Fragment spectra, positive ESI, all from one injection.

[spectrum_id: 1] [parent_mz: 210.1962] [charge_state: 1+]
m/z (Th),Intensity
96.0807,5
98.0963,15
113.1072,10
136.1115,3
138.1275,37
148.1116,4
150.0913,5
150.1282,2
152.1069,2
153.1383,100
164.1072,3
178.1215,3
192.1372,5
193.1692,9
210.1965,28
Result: Ion C12H24N3+, likely [M+H]+ of C12H23N3; structure open. Confidence 0.85. Elutes at 15.6 min.
Peak assignments: 210.1965 C12H24N3+ (precursor); 193.1692 C12H21N2+ (loss of NH3); 153.1383 C9H17N2+ (loss of C3H7N); 138.1275 C9H16N+ (loss of C3H8N2); 113.1072 C6H13N2+ (loss of C6H11N); 98.0963 C6H12N+ (loss of C6H12N2); 96.0807 C6H10N+ (loss of C6H14N2)

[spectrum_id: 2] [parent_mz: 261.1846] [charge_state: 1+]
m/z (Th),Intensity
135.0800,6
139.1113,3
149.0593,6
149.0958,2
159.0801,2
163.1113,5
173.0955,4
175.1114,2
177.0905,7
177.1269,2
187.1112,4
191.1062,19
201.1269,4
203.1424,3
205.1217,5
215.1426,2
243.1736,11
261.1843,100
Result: Ion C17H25O2+, likely [M+H]+ of C17H24O2; structure open. Confidence 0.85. Elutes at 16.0 min.
Peak assignments: 261.1843 C17H25O2+ (precursor); 243.1736 C17H23O+ (loss of H2O); 215.1426 C15H19O+ (loss of C2H6O); 205.1217 C13H17O2+ (loss of C4H8); 203.1424 C14H19O+ (loss of C3H6O); 201.1269 C14H17O+ (loss of C3H8O); 191.1062 C12H15O2+ (loss of C5H10); 187.1112 C13H15O+ (loss of C4H10O); 177.1269 C12H17O+ (loss of C5H8O); 177.0905 C11H13O2+ (loss of C6H12); 175.1114 C12H15O+ (loss of C5H10O); 173.0955 C12H13O+ (loss of C5H12O); 163.1113 C11H15O+ (loss of C6H10O); 159.0801 C11H11O+ (loss of C6H14O); 149.0958 C10H13O+ (loss of C7H12O); 149.0593 C9H9O2+ (loss of C8H16); 139.1113 C9H15O+ (loss of C8H10O); 135.0800 C9H11O+ (loss of C8H14O)

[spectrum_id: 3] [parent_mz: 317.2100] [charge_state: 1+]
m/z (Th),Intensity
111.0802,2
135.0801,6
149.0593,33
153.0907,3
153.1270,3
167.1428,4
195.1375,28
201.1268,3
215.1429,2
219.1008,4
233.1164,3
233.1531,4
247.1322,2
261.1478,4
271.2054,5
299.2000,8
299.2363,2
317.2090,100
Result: Ion formula C20H29O3+; adduct and structure open. Confidence 1.00. Elutes at 16.0 min.
Peak assignments: 317.2090 C20H29O3+ (precursor); 299.2000 C20H27O2+ (loss of H2O); 271.2054 C19H27O+ (loss of CH2O2); 261.1478 C16H21O3+ (loss of C4H8); 247.1322 C15H19O3+ (loss of C5H10); 233.1531 C15H21O2+ (loss of C5H8O); 233.1164 C14H17O3+ (loss of C6H12); 219.1008 C13H15O3+ (loss of C7H14); 215.1429 C15H19O+ (loss of C5H10O2); 201.1268 C14H17O+ (loss of C6H12O2); 195.1375 C12H19O2+ (loss of C8H10O); 167.1428 C11H19O+ (loss of C9H10O2); 153.1270 C10H17O+ (loss of C10H12O2); 153.0907 C9H13O2+ (loss of C11H16O); 149.0593 C9H9O2+ (loss of C11H20O); 135.0801 C9H11O+ (loss of C11H18O2); 111.0802 C7H11O+

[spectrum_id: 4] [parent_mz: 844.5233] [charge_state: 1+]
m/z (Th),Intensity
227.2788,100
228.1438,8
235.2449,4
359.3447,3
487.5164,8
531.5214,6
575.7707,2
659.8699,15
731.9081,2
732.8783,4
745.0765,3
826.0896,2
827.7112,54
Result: Not annotated. Elutes at 16.2 min.

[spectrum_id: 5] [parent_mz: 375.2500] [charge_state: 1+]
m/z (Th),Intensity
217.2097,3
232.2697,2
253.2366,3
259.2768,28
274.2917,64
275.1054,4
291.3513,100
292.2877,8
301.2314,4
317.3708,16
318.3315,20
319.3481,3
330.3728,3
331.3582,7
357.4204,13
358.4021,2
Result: No confident match or formula. Elutes at 16.6 min.

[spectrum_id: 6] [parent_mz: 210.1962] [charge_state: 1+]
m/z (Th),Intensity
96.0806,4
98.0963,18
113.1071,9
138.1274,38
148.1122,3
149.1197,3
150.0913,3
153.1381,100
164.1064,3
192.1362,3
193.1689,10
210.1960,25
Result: Ion C12H24N3+, likely [M+H]+ of C12H23N3; structure open. Confidence 0.85. Elutes at 16.6 min.
Peak assignments: 210.1960 C12H24N3+ (precursor); 193.1689 C12H21N2+ (loss of NH3); 153.1381 C9H17N2+ (loss of C3H7N); 138.1274 C9H16N+ (loss of C3H8N2); 113.1071 C6H13N2+ (loss of C6H11N); 98.0963 C6H12N+ (loss of C6H12N2)

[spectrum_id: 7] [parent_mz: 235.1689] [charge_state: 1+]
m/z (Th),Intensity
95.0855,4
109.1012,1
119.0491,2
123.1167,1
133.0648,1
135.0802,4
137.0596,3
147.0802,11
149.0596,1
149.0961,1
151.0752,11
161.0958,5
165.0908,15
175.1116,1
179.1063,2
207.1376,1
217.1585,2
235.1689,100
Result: Ion C15H23O2+, likely [M+H]+ of C15H22O2; structure open. Class: Organooxygen compounds. Confidence 0.96. Elutes at 16.6 min.
Peak assignments: 235.1689 C15H23O2+ (precursor); 217.1585 C15H21O+ (loss of H2O); 207.1376 C13H19O2+ (loss of C2H4); 179.1063 C11H15O2+ (loss of C4H8); 175.1116 C12H15O+ (loss of C3H8O); 165.0908 C10H13O2+ (loss of C5H10); 161.0958 C11H13O+ (loss of C4H10O); 151.0752 C9H11O2+ (loss of C6H12); 149.0961 C10H13O+ (loss of C5H10O); 149.0596 C9H9O2+ (loss of C6H14); 147.0802 C10H11O+ (loss of C5H12O); 137.0596 C8H9O2+ (loss of C7H14); 135.0802 C9H11O+ (loss of C6H12O); 133.0648 C9H9O+ (loss of C6H14O); 123.1167 C9H15+ (loss of C6H8O2); 119.0491 C8H7O+ (loss of C7H16O); 109.1012 C8H13+ (loss of C7H10O2); 95.0855 C7H11+ (loss of C8H12O2)

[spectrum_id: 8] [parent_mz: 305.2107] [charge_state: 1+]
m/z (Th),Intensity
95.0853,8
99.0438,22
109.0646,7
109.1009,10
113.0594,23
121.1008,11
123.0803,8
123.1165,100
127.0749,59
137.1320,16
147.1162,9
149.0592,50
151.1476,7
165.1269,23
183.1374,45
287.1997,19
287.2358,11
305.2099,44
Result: Ion formula C19H29O3+; adduct and structure open. Confidence 0.98. Elutes at 16.7 min.
Peak assignments: 305.2099 C19H29O3+ (precursor); 287.1997 C19H27O2+ (loss of H2O); 183.1374 C11H19O2+ (loss of C8H10O); 165.1269 C11H17O+ (loss of C8H12O2); 151.1476 C11H19+ (loss of C8H10O3); 149.0592 C9H9O2+ (loss of C10H20O); 147.1162 C11H15+ (loss of C8H14O3); 137.1320 C10H17+ (loss of C9H12O3); 127.0749 C7H11O2+ (loss of C12H18O); 123.1165 C9H15+ (loss of C10H14O3); 123.0803 C8H11O+ (loss of C11H18O2); 121.1008 C9H13+ (loss of C10H16O3); 113.0594 C6H9O2+ (loss of C13H20O); 109.1009 C8H13+ (loss of C11H16O3); 109.0646 C7H9O+ (loss of C12H20O2); 99.0438 C5H7O2+; 95.0853 C7H11+

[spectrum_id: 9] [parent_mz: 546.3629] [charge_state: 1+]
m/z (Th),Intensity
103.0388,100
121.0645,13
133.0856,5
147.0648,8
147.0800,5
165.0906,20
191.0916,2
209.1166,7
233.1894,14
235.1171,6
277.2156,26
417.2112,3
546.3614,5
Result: Ion C28H52NO9+, likely [M+NH4]+ of C28H48O9; structure open. Class: Benzene and substituted derivatives. Confidence 0.99. Elutes at 16.8 min.
Peak assignments: 546.3614 C28H52NO9+ (precursor); 277.2156 C18H29O2+; 235.1171 C10H19O6+; 233.1894 C16H25O+; 209.1166 C12H17O3+; 165.0906 C10H13O2+; 147.0800 C10H11O+; 147.0648 C6H11O4+; 133.0856 C6H13O3+; 121.0645 C8H9O+; 103.0388 C4H7O3+
Candidates for C28H48O9 [M+NH4]+, with the chance of each: CC(C)(C)CC(C)(C)c1ccc(OCCOCCOCCOCCOCCOCCOCC(=O)O)cc1 (in silico) (0.21); something else (0.79)

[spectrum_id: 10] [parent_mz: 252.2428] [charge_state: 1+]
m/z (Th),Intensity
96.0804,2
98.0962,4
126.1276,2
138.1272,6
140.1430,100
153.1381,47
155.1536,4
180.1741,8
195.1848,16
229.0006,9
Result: Ion C15H30N3+, likely [M+H]+ of C15H29N3; structure open. Confidence 0.98. Elutes at 16.9 min.
Peak assignments: 195.1848 C12H23N2+ (loss of C3H7N); 180.1741 C12H22N+ (loss of C3H8N2); 153.1381 C9H17N2+ (loss of C6H13N); 140.1430 C9H18N+ (loss of C6H12N2); 138.1272 C9H16N+ (loss of C6H14N2); 98.0962 C6H12N+ (loss of C9H18N2)

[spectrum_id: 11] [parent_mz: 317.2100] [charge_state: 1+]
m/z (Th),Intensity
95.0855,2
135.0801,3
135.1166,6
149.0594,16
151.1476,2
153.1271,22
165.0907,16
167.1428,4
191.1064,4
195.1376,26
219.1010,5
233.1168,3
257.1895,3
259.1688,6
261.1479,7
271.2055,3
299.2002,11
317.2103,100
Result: Ion formula C20H29O3+; adduct and structure open. Confidence 0.99. Elutes at 17.0 min.
Peak assignments: 317.2103 C20H29O3+ (precursor); 299.2002 C20H27O2+ (loss of H2O); 271.2055 C19H27O+ (loss of CH2O2); 261.1479 C16H21O3+ (loss of C4H8); 259.1688 C17H23O2+ (loss of C3H6O); 257.1895 C18H25O+ (loss of C2H4O2); 233.1168 C14H17O3+ (loss of C6H12); 219.1010 C13H15O3+ (loss of C7H14); 195.1376 C12H19O2+ (loss of C8H10O); 191.1064 C12H15O2+ (loss of C8H14O); 167.1428 C11H19O+ (loss of C9H10O2); 165.0907 C10H13O2+ (loss of C10H16O); 153.1271 C10H17O+ (loss of C10H12O2); 151.1476 C11H19+ (loss of C9H10O3); 149.0594 C9H9O2+ (loss of C11H20O); 135.1166 C10H15+ (loss of C10H14O3); 135.0801 C9H11O+ (loss of C11H18O2); 95.0855 C7H11+

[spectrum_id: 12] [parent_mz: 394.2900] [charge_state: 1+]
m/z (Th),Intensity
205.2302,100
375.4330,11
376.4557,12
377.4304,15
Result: No confident match or formula. Elutes at 17.1 min.

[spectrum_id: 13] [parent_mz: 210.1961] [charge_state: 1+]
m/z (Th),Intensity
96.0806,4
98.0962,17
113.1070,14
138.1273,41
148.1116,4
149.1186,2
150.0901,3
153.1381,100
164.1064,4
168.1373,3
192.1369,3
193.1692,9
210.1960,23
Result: Ion C12H24N3+, likely [M+H]+ of C12H23N3; structure open. Confidence 0.85. Elutes at 17.6 min.
Peak assignments: 210.1960 C12H24N3+ (precursor); 193.1692 C12H21N2+ (loss of NH3); 153.1381 C9H17N2+ (loss of C3H7N); 138.1273 C9H16N+ (loss of C3H8N2); 113.1070 C6H13N2+ (loss of C6H11N); 98.0962 C6H12N+ (loss of C6H12N2)

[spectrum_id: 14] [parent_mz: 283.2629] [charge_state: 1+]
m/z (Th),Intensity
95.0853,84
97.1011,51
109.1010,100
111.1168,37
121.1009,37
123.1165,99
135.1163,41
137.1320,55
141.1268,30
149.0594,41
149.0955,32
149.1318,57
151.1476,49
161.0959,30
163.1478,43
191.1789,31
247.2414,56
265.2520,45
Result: Ion C18H35O2+, likely [M+H]+ of C18H34O2; structure open. Confidence 0.90. Elutes at 17.7 min.
Peak assignments: 265.2520 C18H33O+ (loss of H2O); 247.2414 C18H31+ (loss of 2 H2O); 151.1476 C11H19+ (loss of C7H16O2); 149.1318 C11H17+ (loss of C7H18O2); 141.1268 C9H17O+ (loss of C9H18O); 137.1320 C10H17+ (loss of C8H18O2); 135.1163 C10H15+ (loss of C8H20O2); 123.1165 C9H15+ (loss of C9H20O2); 121.1009 C9H13+ (loss of C9H22O2); 111.1168 C8H15+ (loss of C10H20O2); 109.1010 C8H13+ (loss of C10H22O2); 97.1011 C7H13+ (loss of C11H22O2); 95.0853 C7H11+ (loss of C11H24O2)

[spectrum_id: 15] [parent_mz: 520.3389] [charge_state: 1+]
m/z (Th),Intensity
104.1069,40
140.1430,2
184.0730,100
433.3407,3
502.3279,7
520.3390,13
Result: [M+H]+ of LPC 18:2, C26H50NO7P (rule-based lipid annotation). Elutes at 17.7 min.
Peak assignments: 520.3390 C26H51NO7P+ (precursor); 502.3279 C26H49NO6P+ (loss of H2O); 184.0730 C5H15NO4P+; 104.1069 C5H14NO+

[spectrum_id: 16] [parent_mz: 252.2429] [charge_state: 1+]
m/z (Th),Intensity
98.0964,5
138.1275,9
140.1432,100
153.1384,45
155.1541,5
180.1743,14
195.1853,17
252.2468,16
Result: Ion C15H30N3+, likely [M+H]+ of C15H29N3; structure open. Confidence 0.98. Elutes at 17.9 min.
Peak assignments: 195.1853 C12H23N2+ (loss of C3H7N); 180.1743 C12H22N+ (loss of C3H8N2); 155.1541 C9H19N2+ (loss of C6H11N); 153.1384 C9H17N2+ (loss of C6H13N); 140.1432 C9H18N+ (loss of C6H12N2); 138.1275 C9H16N+ (loss of C6H14N2); 98.0964 C6H12N+ (loss of C9H18N2)

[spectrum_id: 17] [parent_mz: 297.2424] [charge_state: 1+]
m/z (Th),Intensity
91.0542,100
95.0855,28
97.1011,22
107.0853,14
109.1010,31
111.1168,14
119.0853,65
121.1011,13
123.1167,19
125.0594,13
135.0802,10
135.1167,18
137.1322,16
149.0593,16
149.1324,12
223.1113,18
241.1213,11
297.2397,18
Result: Ion formula C18H33O3+; adduct and structure open. Confidence 0.98. Elutes at 18.1 min.
Peak assignments: 297.2397 C18H33O3+ (precursor); 149.1324 C11H17+ (loss of C7H16O3); 137.1322 C10H17+ (loss of C8H16O3); 135.1167 C10H15+ (loss of C8H18O3); 135.0802 C9H11O+ (loss of C9H22O2); 125.0594 C7H9O2+ (loss of C11H24O); 123.1167 C9H15+ (loss of C9H18O3); 121.1011 C9H13+ (loss of C9H20O3); 119.0853 C9H11+ (loss of C9H22O3); 111.1168 C8H15+ (loss of C10H18O3); 109.1010 C8H13+ (loss of C10H20O3); 107.0853 C8H11+ (loss of C10H22O3); 97.1011 C7H13+; 95.0855 C7H11+; 91.0542 C7H7+

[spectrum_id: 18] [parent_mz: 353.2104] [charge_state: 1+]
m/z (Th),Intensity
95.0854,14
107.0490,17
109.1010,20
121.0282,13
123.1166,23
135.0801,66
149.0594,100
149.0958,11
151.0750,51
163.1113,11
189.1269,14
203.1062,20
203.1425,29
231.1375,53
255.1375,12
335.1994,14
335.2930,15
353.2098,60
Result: Ion formula C23H29O3+; adduct and structure open. Confidence 0.98. Elutes at 18.2 min.
Peak assignments: 353.2098 C23H29O3+ (precursor); 335.1994 C23H27O2+ (loss of H2O); 255.1375 C17H19O2+ (loss of C6H10O); 231.1375 C15H19O2+ (loss of C8H10O); 203.1425 C14H19O+ (loss of C9H10O2); 203.1062 C13H15O2+ (loss of C10H14O); 189.1269 C13H17O+ (loss of C10H12O2); 163.1113 C11H15O+ (loss of C12H14O2); 151.0750 C9H11O2+; 149.0958 C10H13O+; 149.0594 C9H9O2+; 135.0801 C9H11O+; 123.1166 C9H15+; 121.0282 C7H5O2+; 109.1010 C8H13+; 107.0490 C7H7O+; 95.0854 C7H11+

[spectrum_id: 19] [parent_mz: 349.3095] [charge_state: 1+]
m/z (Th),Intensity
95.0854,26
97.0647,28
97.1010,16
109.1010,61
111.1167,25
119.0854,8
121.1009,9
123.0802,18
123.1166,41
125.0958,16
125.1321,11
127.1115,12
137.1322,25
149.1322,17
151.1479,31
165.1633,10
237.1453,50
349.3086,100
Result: Ion formula C23H41O2+; adduct and structure open. Confidence 0.97. Elutes at 18.2 min.
Peak assignments: 349.3086 C23H41O2+ (precursor); 165.1633 C12H21+ (loss of C11H20O2); 151.1479 C11H19+ (loss of C12H22O2); 149.1322 C11H17+; 137.1322 C10H17+; 127.1115 C8H15O+; 125.1321 C9H17+; 125.0958 C8H13O+; 123.1166 C9H15+; 123.0802 C8H11O+; 121.1009 C9H13+; 119.0854 C9H11+; 111.1167 C8H15+; 109.1010 C8H13+; 97.1010 C7H13+; 97.0647 C6H9O+; 95.0854 C7H11+

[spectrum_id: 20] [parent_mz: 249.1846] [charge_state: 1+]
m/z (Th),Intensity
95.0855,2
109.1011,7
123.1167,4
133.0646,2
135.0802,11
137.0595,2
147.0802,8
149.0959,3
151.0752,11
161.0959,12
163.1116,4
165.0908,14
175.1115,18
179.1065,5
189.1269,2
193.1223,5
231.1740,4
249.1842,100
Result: Ion C16H25O2+, likely [M+H]+ of C16H24O2; structure open. Class: Organooxygen compounds. Confidence 0.96. Elutes at 18.7 min.
Peak assignments: 249.1842 C16H25O2+ (precursor); 231.1740 C16H23O+ (loss of H2O); 193.1223 C12H17O2+ (loss of C4H8); 189.1269 C13H17O+ (loss of C3H8O); 179.1065 C11H15O2+ (loss of C5H10); 175.1115 C12H15O+ (loss of C4H10O); 165.0908 C10H13O2+ (loss of C6H12); 163.1116 C11H15O+ (loss of C5H10O); 161.0959 C11H13O+ (loss of C5H12O); 151.0752 C9H11O2+ (loss of C7H14); 149.0959 C10H13O+ (loss of C6H12O); 147.0802 C10H11O+ (loss of C6H14O); 137.0595 C8H9O2+ (loss of C8H16); 135.0802 C9H11O+ (loss of C7H14O); 133.0646 C9H9O+ (loss of C7H16O); 123.1167 C9H15+ (loss of C7H10O2); 109.1011 C8H13+ (loss of C8H12O2); 95.0855 C7H11+ (loss of C9H14O2)

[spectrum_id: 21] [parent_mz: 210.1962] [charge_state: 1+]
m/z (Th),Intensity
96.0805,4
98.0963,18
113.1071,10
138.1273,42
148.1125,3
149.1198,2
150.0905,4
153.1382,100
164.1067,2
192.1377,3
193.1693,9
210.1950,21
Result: Ion C12H24N3+, likely [M+H]+ of C12H23N3; structure open. Confidence 0.85. Elutes at 18.7 min.
Peak assignments: 210.1950 C12H24N3+ (precursor); 193.1693 C12H21N2+ (loss of NH3); 153.1382 C9H17N2+ (loss of C3H7N); 138.1273 C9H16N+ (loss of C3H8N2); 113.1071 C6H13N2+ (loss of C6H11N); 98.0963 C6H12N+ (loss of C6H12N2); 96.0805 C6H10N+ (loss of C6H14N2)

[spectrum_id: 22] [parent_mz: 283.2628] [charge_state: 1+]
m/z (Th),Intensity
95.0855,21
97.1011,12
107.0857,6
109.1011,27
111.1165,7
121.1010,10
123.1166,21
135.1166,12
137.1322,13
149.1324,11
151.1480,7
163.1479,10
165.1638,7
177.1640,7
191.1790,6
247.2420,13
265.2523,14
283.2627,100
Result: Ion C18H35O2+, likely [M+H]+ of C18H34O2; structure open. Confidence 0.91. Elutes at 18.9 min.
Peak assignments: 283.2627 C18H35O2+ (precursor); 265.2523 C18H33O+ (loss of H2O); 247.2420 C18H31+ (loss of 2 H2O); 165.1638 C12H21+ (loss of C6H14O2); 151.1480 C11H19+ (loss of C7H16O2); 149.1324 C11H17+ (loss of C7H18O2); 137.1322 C10H17+ (loss of C8H18O2); 135.1166 C10H15+ (loss of C8H20O2); 123.1166 C9H15+ (loss of C9H20O2); 121.1010 C9H13+ (loss of C9H22O2); 111.1165 C8H15+ (loss of C10H20O2); 109.1011 C8H13+ (loss of C10H22O2); 107.0857 C8H11+ (loss of C10H24O2); 97.1011 C7H13+ (loss of C11H22O2); 95.0855 C7H11+ (loss of C11H24O2)

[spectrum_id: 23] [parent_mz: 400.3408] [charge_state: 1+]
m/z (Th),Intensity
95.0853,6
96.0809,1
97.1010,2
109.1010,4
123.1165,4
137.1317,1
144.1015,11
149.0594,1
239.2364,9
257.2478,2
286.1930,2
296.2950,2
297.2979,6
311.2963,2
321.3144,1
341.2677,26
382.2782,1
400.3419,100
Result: Ion formula C23H46NO4+; adduct and structure open. Confidence 1.00. Elutes at 19.3 min.
Peak assignments: 400.3419 C23H46NO4+ (precursor); 341.2677 C20H37O4+ (loss of C3H9N); 321.3144 C22H41O+ (loss of CH5NO3); 296.2950 C19H38NO+ (loss of C4H8O3); 257.2478 C16H33O2+ (loss of C7H13NO2); 239.2364 C16H31O+ (loss of C7H15NO3); 149.0594 C9H9O2+; 144.1015 C7H14NO2+; 137.1317 C10H17+; 123.1165 C9H15+; 109.1010 C8H13+; 97.1010 C7H13+; 96.0809 C6H10N+; 95.0853 C7H11+

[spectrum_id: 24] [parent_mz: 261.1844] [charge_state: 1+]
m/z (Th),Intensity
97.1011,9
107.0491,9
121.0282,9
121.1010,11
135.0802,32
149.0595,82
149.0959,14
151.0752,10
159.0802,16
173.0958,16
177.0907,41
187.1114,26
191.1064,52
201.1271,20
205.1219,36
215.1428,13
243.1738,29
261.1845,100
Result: Ion C17H25O2+, likely [M+H]+ of C17H24O2; structure open. Confidence 0.84. Elutes at 19.6 min.
Peak assignments: 261.1845 C17H25O2+ (precursor); 243.1738 C17H23O+ (loss of H2O); 215.1428 C15H19O+ (loss of C2H6O); 205.1219 C13H17O2+ (loss of C4H8); 201.1271 C14H17O+ (loss of C3H8O); 191.1064 C12H15O2+ (loss of C5H10); 187.1114 C13H15O+ (loss of C4H10O); 177.0907 C11H13O2+ (loss of C6H12); 173.0958 C12H13O+ (loss of C5H12O); 159.0802 C11H11O+ (loss of C6H14O); 151.0752 C9H11O2+ (loss of C8H14); 149.0959 C10H13O+ (loss of C7H12O); 149.0595 C9H9O2+ (loss of C8H16); 135.0802 C9H11O+ (loss of C8H14O); 121.1010 C9H13+ (loss of C8H12O2); 121.0282 C7H5O2+ (loss of C10H20); 107.0491 C7H7O+ (loss of C10H18O); 97.1011 C7H13+ (loss of C10H12O2)

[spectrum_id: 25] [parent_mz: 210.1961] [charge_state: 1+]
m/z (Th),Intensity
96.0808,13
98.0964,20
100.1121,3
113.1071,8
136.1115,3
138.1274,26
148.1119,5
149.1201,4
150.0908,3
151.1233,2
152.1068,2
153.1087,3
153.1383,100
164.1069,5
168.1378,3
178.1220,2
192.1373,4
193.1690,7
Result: Ion C12H24N3+, likely [M+H]+ of C12H23N3; structure open. Confidence 0.85. Elutes at 19.8 min.
Peak assignments: 193.1690 C12H21N2+ (loss of NH3); 153.1383 C9H17N2+ (loss of C3H7N); 138.1274 C9H16N+ (loss of C3H8N2); 113.1071 C6H13N2+ (loss of C6H11N); 98.0964 C6H12N+ (loss of C6H12N2); 96.0808 C6H10N+ (loss of C6H14N2)

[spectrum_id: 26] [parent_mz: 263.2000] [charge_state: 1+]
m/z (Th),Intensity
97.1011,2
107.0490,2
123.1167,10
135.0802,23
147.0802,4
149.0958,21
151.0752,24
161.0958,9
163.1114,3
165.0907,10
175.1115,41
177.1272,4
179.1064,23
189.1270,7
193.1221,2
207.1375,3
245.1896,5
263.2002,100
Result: Ion formula C17H27O2+; adduct and structure open. Confidence 0.99. Elutes at 19.9 min.
Peak assignments: 263.2002 C17H27O2+ (precursor); 245.1896 C17H25O+ (loss of H2O); 207.1375 C13H19O2+ (loss of C4H8); 193.1221 C12H17O2+ (loss of C5H10); 189.1270 C13H17O+ (loss of C4H10O); 179.1064 C11H15O2+ (loss of C6H12); 177.1272 C12H17O+ (loss of C5H10O); 175.1115 C12H15O+ (loss of C5H12O); 165.0907 C10H13O2+ (loss of C7H14); 163.1114 C11H15O+ (loss of C6H12O); 161.0958 C11H13O+ (loss of C6H14O); 151.0752 C9H11O2+ (loss of C8H16); 149.0958 C10H13O+ (loss of C7H14O); 147.0802 C10H11O+ (loss of C7H16O); 135.0802 C9H11O+ (loss of C8H16O); 123.1167 C9H15+ (loss of C8H12O2); 107.0490 C7H7O+ (loss of C10H20O); 97.1011 C7H13+ (loss of C10H14O2)

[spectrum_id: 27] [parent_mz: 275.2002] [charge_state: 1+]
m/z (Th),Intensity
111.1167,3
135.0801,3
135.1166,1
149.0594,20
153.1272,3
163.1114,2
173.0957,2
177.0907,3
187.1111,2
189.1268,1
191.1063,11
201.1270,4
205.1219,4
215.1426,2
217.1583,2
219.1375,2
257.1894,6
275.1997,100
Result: Ion formula C18H27O2+; adduct and structure open. Confidence 0.99. Elutes at 20.0 min.
Peak assignments: 275.1997 C18H27O2+ (precursor); 257.1894 C18H25O+ (loss of H2O); 219.1375 C14H19O2+ (loss of C4H8); 217.1583 C15H21O+ (loss of C3H6O); 215.1426 C15H19O+ (loss of C3H8O); 205.1219 C13H17O2+ (loss of C5H10); 201.1270 C14H17O+ (loss of C4H10O); 191.1063 C12H15O2+ (loss of C6H12); 189.1268 C13H17O+ (loss of C5H10O); 187.1111 C13H15O+ (loss of C5H12O); 177.0907 C11H13O2+ (loss of C7H14); 173.0957 C12H13O+ (loss of C6H14O); 163.1114 C11H15O+ (loss of C7H12O); 153.1272 C10H17O+ (loss of C8H10O); 149.0594 C9H9O2+ (loss of C9H18); 135.1166 C10H15+ (loss of C8H12O2); 135.0801 C9H11O+ (loss of C9H16O); 111.1167 C8H15+ (loss of C10H12O2)

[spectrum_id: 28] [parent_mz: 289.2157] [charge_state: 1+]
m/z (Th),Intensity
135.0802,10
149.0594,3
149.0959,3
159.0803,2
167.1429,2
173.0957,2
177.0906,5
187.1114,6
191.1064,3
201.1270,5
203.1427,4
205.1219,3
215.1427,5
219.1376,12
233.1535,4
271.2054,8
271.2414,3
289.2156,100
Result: Ion formula C19H29O2+; adduct and structure open. Confidence 0.98. Elutes at 20.1 min.
Peak assignments: 289.2156 C19H29O2+ (precursor); 271.2054 C19H27O+ (loss of H2O); 233.1535 C15H21O2+ (loss of C4H8); 219.1376 C14H19O2+ (loss of C5H10); 215.1427 C15H19O+ (loss of C4H10O); 205.1219 C13H17O2+ (loss of C6H12); 203.1427 C14H19O+ (loss of C5H10O); 201.1270 C14H17O+ (loss of C5H12O); 191.1064 C12H15O2+ (loss of C7H14); 187.1114 C13H15O+ (loss of C6H14O); 177.0906 C11H13O2+ (loss of C8H16); 173.0957 C12H13O+ (loss of C7H16O); 167.1429 C11H19O+ (loss of C8H10O); 159.0803 C11H11O+ (loss of C8H18O); 149.0959 C10H13O+ (loss of C9H16O); 149.0594 C9H9O2+ (loss of C10H20); 135.0802 C9H11O+ (loss of C10H18O)

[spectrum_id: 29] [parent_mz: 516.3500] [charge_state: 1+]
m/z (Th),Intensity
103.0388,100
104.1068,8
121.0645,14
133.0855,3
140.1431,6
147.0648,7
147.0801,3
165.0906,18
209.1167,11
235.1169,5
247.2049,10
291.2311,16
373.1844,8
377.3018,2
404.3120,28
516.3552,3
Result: Ion C27H50NO8+, likely [M+NH4]+ of C27H46O8; structure open. Confidence 0.94. Elutes at 20.1 min.
Peak assignments: 516.3552 C27H50NO8+ (precursor); 373.1844 C18H29O8+ (loss of C9H21N); 291.2311 C19H31O2+; 247.2049 C17H27O+; 235.1169 C10H19O6+; 209.1167 C12H17O3+; 165.0906 C10H13O2+; 147.0648 C6H11O4+; 121.0645 C8H9O+; 103.0388 C4H7O3+
Candidates for C27H46O8 [M+NH4]+, with the chance of each: CCCCCCCCCc1ccc(OCCOCCOCCOCCOCCOCC(=O)O)cc1 (0.32); CCCCCCC(C)(C)c1ccc(OCCOCCOCCOCCOCCOCC(=O)O)cc1 (in silico) (0.06); CCC(C)CCC(CC)c1ccc(OCCOCCOCCOCCOCCOCC(=O)O)cc1 (0.04); something else (0.58)

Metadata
Organism or sample type: Homo sapiens
Instrument: LTQ Orbitrap Velos
Study design: Lipidomics of primary human airway epithelial cells infected with icMERS-CoV or mock-infected, sampled over a 0-48 h time course. The study asks how the host lipid profile changes during coronavirus infection.
Time: 12 h
Method: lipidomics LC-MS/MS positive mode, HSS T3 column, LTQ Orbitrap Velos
Material: primary human airway epithelial cells
Treatment: mock infection
Data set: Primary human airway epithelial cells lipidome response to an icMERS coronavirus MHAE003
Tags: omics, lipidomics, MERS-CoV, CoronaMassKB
